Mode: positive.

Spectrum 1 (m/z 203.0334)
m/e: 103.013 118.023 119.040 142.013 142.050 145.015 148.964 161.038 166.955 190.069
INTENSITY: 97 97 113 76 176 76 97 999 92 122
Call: No confident match or formula. tR 4.8 min.

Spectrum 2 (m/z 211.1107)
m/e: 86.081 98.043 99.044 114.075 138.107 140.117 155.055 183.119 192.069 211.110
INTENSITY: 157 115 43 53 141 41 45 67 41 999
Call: Unknown. tR 7.8 min.

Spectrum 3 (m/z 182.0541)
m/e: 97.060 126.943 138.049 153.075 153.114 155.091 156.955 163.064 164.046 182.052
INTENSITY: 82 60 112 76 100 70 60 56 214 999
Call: No confident match or formula. tR 7.9 min.

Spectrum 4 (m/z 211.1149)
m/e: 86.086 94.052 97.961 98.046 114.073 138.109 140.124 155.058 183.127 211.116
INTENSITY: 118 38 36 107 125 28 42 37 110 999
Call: Not annotated. tR 8.0 min.

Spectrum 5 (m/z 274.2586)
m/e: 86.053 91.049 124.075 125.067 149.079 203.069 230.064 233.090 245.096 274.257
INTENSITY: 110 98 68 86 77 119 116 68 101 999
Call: Not annotated. tR 9.2 min.

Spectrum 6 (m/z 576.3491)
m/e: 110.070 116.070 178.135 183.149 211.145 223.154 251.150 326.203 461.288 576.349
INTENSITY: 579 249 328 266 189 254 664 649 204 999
label: [C5H8N3+] [C5H10NO2+] - [C10H19N2O+] [C11H19N2O2+] - - [C11H28N5O6+] - [C28H46N7O6+ precursor]
Call: Likely formula C28H45N7O6 ([M+H]+, ion C28H46N7O6+). Likely class: Polypeptides. (p = 0.94). tR 11.2 min.
Possible structures for C28H45N7O6 [M+H]+ (probability): 0.13 CC(C)CC(NC(=O)C1CCCN1C(=O)C(CC(C)C)NC(=O)C(N)Cc1cnc[nH]1)C(=O)N1CCCC1C(=O)O; 0.04 CCC(C)C(NC(=O)C1CCCN1C(=O)C(NC(=O)C(N)Cc1cnc[nH]1)C(C)CC)C(=O)N1CCCC1C(=O)O (in silico); 0.03 CCC(C)C(NC(=O)C(N)Cc1cnc[nH]1)C(=O)N1CCCC1C(=O)NC(CC(C)C)C(=O)N1CCCC1C(=O)O (in silico); 0.80 none of these

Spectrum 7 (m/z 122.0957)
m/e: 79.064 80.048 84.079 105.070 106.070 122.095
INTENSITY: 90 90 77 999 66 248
label: - [C5H6N+ (C3H6 lost)] [C5H10N+ (C3H2 lost)] [C8H9+ (NH3 lost)] - [C8H12N+ precursor]
Call: Composition C8H12N+; not identified further. (p = 0.99). tR 11.7 min.

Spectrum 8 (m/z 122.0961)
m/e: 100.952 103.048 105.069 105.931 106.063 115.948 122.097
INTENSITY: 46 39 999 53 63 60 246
label: - - [C8H9+ (NH3 lost)] - - - [C8H12N+ precursor]
Call: Composition C8H12N+; not identified further. (p = 0.92). tR 12.9 min.

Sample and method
Organism listed for the study: Escherichia coli
Instrument: maXis 4G
Preparation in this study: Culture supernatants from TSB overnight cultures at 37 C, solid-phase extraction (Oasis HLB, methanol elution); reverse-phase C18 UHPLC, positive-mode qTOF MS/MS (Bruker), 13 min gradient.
Extract: solid-phase extraction, methanol eluate
Medium: tryptic soy broth
Material: culture supernatant
Data set: AMG Bloom Attack
Repository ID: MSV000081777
